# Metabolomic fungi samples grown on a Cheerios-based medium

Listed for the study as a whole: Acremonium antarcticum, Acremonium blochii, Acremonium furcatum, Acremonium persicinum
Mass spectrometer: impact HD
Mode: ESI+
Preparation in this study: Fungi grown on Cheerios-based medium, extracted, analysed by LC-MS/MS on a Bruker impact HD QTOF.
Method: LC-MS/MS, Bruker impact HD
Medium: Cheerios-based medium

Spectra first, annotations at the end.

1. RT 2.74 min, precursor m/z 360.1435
other peaks, ≤ 25 %: [204.064 [C11H10NO3+] 217.069 228.100 [C14H14NO2+] 230.047 240.065 241.072 [C14H11NO3+•] 242.080 [C14H12NO3+] 254.080 [C15H12NO3+] 257.100 258.074 [C14H12NO4+] 258.110 [C15H16NO3+] 270.077 270.116 280.097 283.115 296.126 [C18H18NO3+] 299.110 300.124 306.112 [C19H16NO3+] 325.126 342.135 360.143 [C19H22NO6+ (precursor)]]
main peaks, > 25 %: [216.064 [C12H10NO3+] 230.080 [C13H12NO3+] 256.096 [C15H14NO3+] 282.112 [C17H16NO3+] 298.107 324.122 [C19H18NO4+]]
2. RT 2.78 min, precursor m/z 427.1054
other peaks, ≤ 25 %: [81.069 [C6H9+] 124.083 141.000 [C6H5O2S+] 151.039 168.037 175.074 [C11H11O2+] 177.017 [C9H5O4+] 189.052 [C11H9O3+] 191.067 197.063 227.106 261.043 274.120 292.125]
main peaks, > 25 %: [95.084 [C7H11+] 123.043 123.079 [C8H11O+] 167.032 [C8H7O4+] 169.048 [C8H9O4+] 177.052 193.049 [C10H9O4+] 195.026 [C9H7O5+] 205.048 [C11H9O4+] 233.043 [C12H9O5+] 245.118 259.062 [C11H15O5S+] 273.112 291.122 [C16H19O5+]]
3. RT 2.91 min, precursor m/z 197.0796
other peaks, ≤ 25 %: [81.033 91.053 95.012 [C5H3O2+] 95.048 [C6H7O+] 110.030 123.042 137.022 [C7H5O3+] 180.072]
main peaks, > 25 %: [109.027 [C6H5O2+] 179.069 [C10H11O3+]]
4. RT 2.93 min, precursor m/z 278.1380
other peaks, ≤ 25 %: [144.079 [C10H10N+] 145.086 145.097 151.061 [C8H9NO2+•] 152.067 155.085 157.088 158.095 [C11H12N+] 159.113 164.069 [C9H10NO2+] 169.100 [C13H13+] 172.111 [C12H14N+] 176.070 178.087 186.127 [C13H16N+] 188.141 [C13H18N+] 190.084 [C11H12NO2+] 191.092 193.072 204.100 [C12H14NO2+] 214.121 [C14H16NO+] 233.135 250.144 261.131]
main peaks, > 25 %: [187.134 [C13H17N+•] 232.132 [C14H18NO2+] 260.127 [C15H18NO3+] 278.139 [C15H20NO4+ (precursor)]]
5. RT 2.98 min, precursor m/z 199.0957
other peaks, ≤ 25 %: [79.054 [C6H7+] 93.069 97.027 [C5H5O2+] 111.043 140.078 153.090 [C9H13O2+] 179.071 181.084 [C10H13O3+]]
main peaks, > 25 %: [81.069 [C6H9+] 139.074 [C8H11O2+]]
6. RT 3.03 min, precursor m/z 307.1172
other peaks, ≤ 25 %: [81.069 [C6H9+] 99.080 [C6H11O+] 111.079 [C7H11O+] 139.074 [C8H11O2+] 149.058 [C9H9O2+] 161.059 [C10H9O2+] 163.038 [C9H7O3+] 165.053 [C9H9O3+] 173.059 [C11H9O2+] 189.053 [C11H9O3+] 193.048 [C10H9O4+] 195.027 [C9H7O5+] 201.053 [C12H9O3+] 201.089 [C13H13O2+] 206.052 215.106 [C14H15O2+] 229.049 [C13H9O4+] 233.044 243.101 [C15H15O3+] 248.063 271.095 [C16H15O4+] 289.106 [C16H17O5+]]
main peaks, > 25 %: [123.043 167.033 [C8H7O4+] 177.054 [C10H9O3+] 187.038 [C11H7O3+] 205.048 [C11H9O4+] 247.059 [C13H11O5+]]
7. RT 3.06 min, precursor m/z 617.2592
other peaks, ≤ 25 %: [81.070 [C6H9+] 95.084 [C7H11+] 123.042 123.079 [C8H11O+] 139.074 [C8H11O2+] 141.090 [C8H13O2+] 151.038 [C8H7O3+] 159.101 [C8H15O3+] 170.051 196.030 205.048 [C11H9O4+] 211.059 [C10H11O5+] 245.117 274.116 289.106 [C16H17O5+] 292.126 307.116 [C16H19O6+] 308.121 310.136 311.145 [C16H23O6+]]
main peaks, > 25 %: [99.079 [C6H11O+] 167.032 [C8H7O4+] 169.048 [C8H9O4+] 193.048 [C10H9O4+] 195.028 [C9H7O5+] 273.111 [C16H17O4+] 291.122 [C16H19O5+] 309.133]
8. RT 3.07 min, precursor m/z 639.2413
other peaks, ≤ 25 %: [329.099 332.118]
main peaks, > 25 %: [331.115 [C18H19O6+]]
9. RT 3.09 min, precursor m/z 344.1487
other peaks, ≤ 25 %: [188.069 [C11H10NO2+] 201.073 212.105 214.049 [C12H8NO3+] 215.088 225.077 226.084 [C14H12NO2+] 238.086 [C15H12NO2+] 239.092 241.104 242.080 [C14H12NO3+] 242.115 [C15H16NO2+] 254.117 [C16H16NO2+] 264.101 [C17H14NO2+] 267.120 280.132 [C18H18NO2+] 283.115 284.126 290.117 309.130 326.137 [C19H20NO4+]]
main peaks, > 25 %: [200.069 [C12H10NO2+] 214.085 [C13H12NO2+] 240.101 [C15H14NO2+] 266.117 [C17H16NO2+] 282.112 [C17H16NO3+] 308.127 [C19H18NO3+] 344.149 [C19H22NO5+ (precursor)]]
10. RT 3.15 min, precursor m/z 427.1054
other peaks, ≤ 25 %: [81.069 [C6H9+] 113.005 [C5H5OS+] 119.084 [C9H11+] 123.079 [C8H11O+] 147.080 [C10H11O+] 168.037 169.048 [C8H9O4+] 175.074 [C11H11O2+] 177.055 189.054 [C11H9O3+] 205.047 [C11H9O4+] 213.054 245.118 261.038 [C13H9O6+] 279.051 [C10H15O7S+] 291.124 327.069 [C14H15O9+] 345.076 [C18H17O5S+] 363.092 373.074 391.084 427.106 [C19H23O9S+ (precursor)]]
main peaks, > 25 %: [123.043 167.033 [C8H7O4+] 193.048 [C10H9O4+] 195.028 [C9H7O5+] 233.043 [C12H9O5+] 273.111 [C16H17O4+]]
11. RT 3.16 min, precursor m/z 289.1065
other peaks, ≤ 25 %: [117.066 123.043 131.049 [C9H7O+] 132.055 137.060 147.041 151.038 [C8H7O3+] 160.051 [C10H8O2+•] 163.038 [C9H7O3+] 165.053 [C9H9O3+] 167.034 169.067 175.074 [C11H11O2+] 185.060 189.052 193.049 201.091 203.066 203.106 [C13H15O2+] 215.070 227.107 231.098 245.116 [C15H17O3+]]
main peaks, > 25 %: [149.058 [C9H9O2+] 161.058 [C10H9O2+] 177.054 [C10H9O3+] 187.074 [C12H11O2+] 205.048 [C11H9O4+]]
12. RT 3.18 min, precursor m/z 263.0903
other peaks, ≤ 25 %: [123.042 147.042 148.050 151.038 [C8H7O3+] 161.059 [C10H9O2+] 173.058 [C11H9O2+] 175.074 181.063 189.091 190.094 199.074 [C13H11O2+] 218.089 245.080 [C14H13O4+] 246.083]
main peaks, > 25 %: [217.085 [C13H13O3+]]
13. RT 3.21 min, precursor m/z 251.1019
other peaks, ≤ 25 %: [151.075 [C9H11O2+] 168.078 [C9H12O3+•] 180.063 191.055 219.050 [C11H9NO4+•]]
main peaks, > 25 %: [125.058 132.042 147.067 [C9H9NO+•] 148.038 [C8H6NO2+] 148.061 [C8H8N2O+•] 152.046 [C8H8O3+•] 153.053 [C8H9O3+] 162.054 [C9H8NO2+] 177.065 [C9H9N2O2+] 178.048 [C9H8NO3+] 179.045 [C8H7N2O3+] 190.049 [C10H8NO3+] 192.065 [C10H10NO3+] 192.088 [C10H12N2O2+•] 193.062 194.068 [C9H10N2O3+•] 204.029 205.061 206.080 [C11H12NO3+] 207.077 220.079 221.055 234.075 [C12H12NO4+]]
14. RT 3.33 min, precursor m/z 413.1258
other peaks, ≤ 25 %: [81.069 [C6H9+] 86.989 95.084 [C7H11+] 99.079 [C6H11O+] 104.999 [C3H5O2S+] 124.083 151.038 [C8H7O3+] 165.052 168.036 169.048 [C8H9O4+] 177.054 189.054 [C11H9O3+] 193.048 [C10H9O4+] 203.072 [C9H15O3S+] 205.048 [C11H9O4+] 227.106 245.083 [C11H17O4S+] 245.116 [C15H17O3+] 273.111 [C16H17O4+] 291.121]
main peaks, > 25 %: [123.042 123.079 [C8H11O+] 167.032 [C8H7O4+] 195.027 [C9H7O5+]]
15. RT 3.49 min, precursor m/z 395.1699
other peaks, ≤ 25 %: [142.076 143.083 145.100 [C11H13+] 157.099 [C12H13+] 171.082 173.096 [C12H13O+] 173.133 184.120 185.131 [C14H17+] 201.090 [C13H13O2+] 201.127 [C14H17O+] 212.116 229.086 230.123 231.102 241.121 [C16H17O2+] 243.136 [C16H19O2+] 258.120 267.100 [C17H15O3+] 271.132 [C17H19O3+] 285.113 303.121 [C17H19O5+]]
main peaks, > 25 %: [183.116 [C14H15+] 211.111 [C15H15O+] 213.126 [C15H17O+] 229.122 [C15H17O2+] 239.106 257.117 [C16H17O3+]]
16. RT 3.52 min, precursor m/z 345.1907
other peaks, ≤ 25 %: [93.069 [C7H9+] 133.064 [C9H9O+] 137.058 [C8H9O2+] 151.074 [C9H11O2+] 161.096 189.090 [C12H13O2+] 203.142 [C14H19O+]]
main peaks, > 25 %: [95.084 [C7H11+] 105.069 [C8H9+] 107.084 [C8H11+] 111.043 [C6H7O2+] 119.085 [C9H11+] 121.100 [C9H13+] 133.100 [C10H13+] 135.116 [C10H15+] 147.080 [C10H11O+] 147.116 [C11H15+] 165.090 [C10H13O2+] 175.074 [C11H11O2+] 175.148 [C13H19+] 185.132 [C14H17+] 189.163 [C14H21+] 199.147 [C15H19+] 207.174 [C14H23O+] 217.158 [C15H21O+] 235.169 [C15H23O2+] 245.153 263.163 [C16H23O3+]]
17. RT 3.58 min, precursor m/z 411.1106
other peaks, ≤ 25 %: [117.068 124.046 128.998 151.037 [C8H7O3+] 151.058 168.036 177.053 [C10H9O3+] 179.053 [C6H11O6+] 189.052 [C11H9O3+] 193.048 [C10H9O4+] 195.028 [C9H7O5+] 197.062 [C10H13O2S+] 199.078 [C10H15O2S+] 205.047 [C11H9O4+] 207.047 [C11H11O2S+] 243.067 [C11H15O4S+] 244.074 247.021 259.005 273.112 277.017 301.089 [C13H17O8+] 305.013 309.035 329.084]
main peaks, > 25 %: [123.043 167.033 [C8H7O4+] 169.048 [C8H9O4+]]
18. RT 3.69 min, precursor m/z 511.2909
other peaks, ≤ 25 %: [72.080 [C4H10N+] 121.082 166.084 [C9H12NO2+] 172.150 199.143 [C10H19N2O2+] 200.146 219.148 [C13H19N2O+] 220.152 247.144 265.153 267.148 314.157]
main peaks, > 25 %: [120.079 [C8H10N+] 171.148 [C9H19N2O+] 313.155]
19. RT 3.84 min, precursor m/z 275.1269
other peaks, ≤ 25 %: [79.054 [C6H7+] 81.070 [C6H9+] 107.048 [C7H7O+] 107.084 [C8H11+] 121.064 [C8H9O+] 123.044 123.079 [C8H11O+] 125.059 [C7H9O2+] 135.043 [C8H7O2+] 151.075 [C9H11O2+] 152.040 153.053 [C8H9O3+] 159.115 [C12H15+] 161.059 [C10H9O2+] 163.038 [C9H7O3+] 164.042 165.054 173.058 [C11H9O2+] 178.056 187.075 188.078 193.049 205.049 [C11H9O4+] 229.122 247.132]
main peaks, > 25 %: [149.059 [C9H9O2+] 151.038 [C8H7O3+] 177.054 [C10H9O3+]]
20. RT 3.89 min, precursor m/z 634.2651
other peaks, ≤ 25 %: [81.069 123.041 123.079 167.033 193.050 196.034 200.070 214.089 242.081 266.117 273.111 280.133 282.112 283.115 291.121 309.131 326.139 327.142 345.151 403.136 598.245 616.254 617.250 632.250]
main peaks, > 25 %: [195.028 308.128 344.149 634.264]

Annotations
1 (360.1435): Ion C19H22NO6+, likely [M+H]+ of C19H21NO6; structure open. (p = 0.94)
2 (427.1054): Ion C19H23O9S+, likely [M+H]+ of C19H22O9S; structure open. Class: Macrolides and analogues. (p = 0.95).
Possible structures for C19H22O9S [M+H]+ (probability): CC1CCCC(S(=O)CC(=O)C(=O)O)CC(=O)c2c(O)cc(O)cc2CC(=O)O1 (in silico) (0.07); Cyclosulfoxicurvularin, CC1CCCC2C(C(=O)c3c(O)cc(O)cc3CC(=O)O1)C(O)(C(=O)O)C[S+]2[O-] (0.05); something else (0.88)
3 (197.0796): Ion C10H13O4+, likely [M+H]+ of C10H12O4; structure open.
Possible structures for C10H12O4 [M+H]+ (probability): Furanone A, CCCC1=C(C=CC(=O)O)C(=O)CO1 (0.11); something else (0.89)
4 (278.1380): Ion C15H20NO4+, likely [M+H]+ of C15H19NO4; structure open.
5 (199.0957): Ion C10H15O4+, likely [M+H]+ of C10H14O4; structure open. (p = 0.96).
Possible structures for C10H14O4 [M+H]+ (probability): 2-(5-butyl-3-oxofuran-2-yl)acetic acid, CCCCC1=CC(=O)C(CC(=O)O)O1 (0.16); something else (0.84)
6 (307.1172): Composition C16H19O6+; not identified further. (p = 1.00) Possibly an in-source product of 7.
7 (617.2592): Composition C32H41O12+; not identified further.
8 (639.2413): Composition C32H40NaO12+; not identified further. This ion alone may not settle the call.
9 (344.1487): Ion C19H22NO5+, likely [M+H]+ of C19H21NO5; structure open.
Possible structures for C19H21NO5 [M+H]+ (probability): Citridone B, CC(O)C1(C)OC(O)C2(C)c3c(ncc(-c4ccccc4)c3O)OC12 (0.21); something else (0.79)
10 (427.1054): Ion C19H23O9S+, likely [M+H]+ of C19H22O9S; structure open.
Possible structures for C19H22O9S [M+H]+ (probability): Cyclosulfoxicurvularin, CC1CCCC2C(C(=O)c3c(O)cc(O)cc3CC(=O)O1)C(O)(C(=O)O)C[S+]2[O-] (0.19); something else (0.81)
11 (289.1065): Composition C16H17O5+; not identified further. (p = 0.98).
Possible structures for C16H18O6 [M+H-H2O]+ (probability): 12-oxocurvularin, CC1CCC(=O)CCC(=O)c2c(O)cc(O)cc2CC(=O)O1 (0.21); something else (0.79)
12 (263.0903): Ion C14H15O5+, likely [M+H]+ of C14H14O5; structure open.
13 (251.1019): Ion formula probably C12H15N2O4+. (p = 0.82)
14 (413.1258): Ion C19H25O8S+, likely [M+H]+ of C19H24O8S; structure open. Class: Macrolides and analogues. (p = 0.96).
Possible structures for C19H24O8S [M+H]+ (probability): Sumalarin C, CC1CCCC(SCC(O)C(=O)O)CC(=O)c2c(O)cc(O)cc2CC(=O)O1 (0.23); something else (0.77)
15 (395.1699): Ion C20H27O8+, likely [M+H]+ of C20H26O8; structure open. Class: Prenol lipids.
Possible structures for C20H26O8 [M+H]+ (probability): C=C1CC2OC(=O)C(C)C2C(CC(=O)O)(C(=O)OC)C1CCC(C)=CC(=O)O (0.13); pseudolaric acid B3, COC(=O)C1=CCC23CCC(C(C)(CCC(=O)O)OC2=O)C3(OC(C)=O)CC1 (0.11); something else (0.76)
16 (345.1907): Ion C17H29O7+, likely [M+H]+ of C17H28O7; structure open.
Possible structures for C17H28O7 [M+H]+ (probability): 3-hydroxytetradec-13-ene-1,3,4-tricarboxylic acid, C=CCCCCCCCCC(C(=O)O)C(O)(CCC(=O)O)C(=O)O (0.10); O=C1CCC(C(=O)O)(C(CCCCCCCCCCO)C(=O)O)O1 (0.06); O=C(O)CCCCCCCCCCC(=O)CC(CC(=O)O)C(=O)O (in silico) (0.03); something else (0.81)
17 (411.1106): Ion C19H23O8S+, likely [M+H]+ of C19H22O8S; structure open.
Possible structures for C19H22O8S [M+H]+ (probability): Cyclothiocurvularin A, CC1CCCC2SCC(O)(C(=O)O)C2C(=O)c2c(O)cc(O)cc2CC(=O)O1 (0.31); something else (0.69)
18 (511.2909): Ion C28H39N4O5+, likely [M+H]+ of C28H38N4O5; structure open. Class: Polypeptides. (p = 0.97).
Possible structures for C28H38N4O5 [M+H]+ (probability): CC(C)C(N)C(=O)NC(C(=O)NC(Cc1ccccc1)C(=O)NC(Cc1ccccc1)C(=O)O)C(C)C (in silico) (0.20); Bilaid A, CC(C)C(NC(=O)C(N)Cc1ccccc1)C(=O)NC(C(=O)NC(Cc1ccccc1)C(=O)O)C(C)C (0.03); something else (0.77)
19 (275.1269): Composition C16H19O4+; not identified further. (p = 1.00)
20 (634.2651): Unassigned.
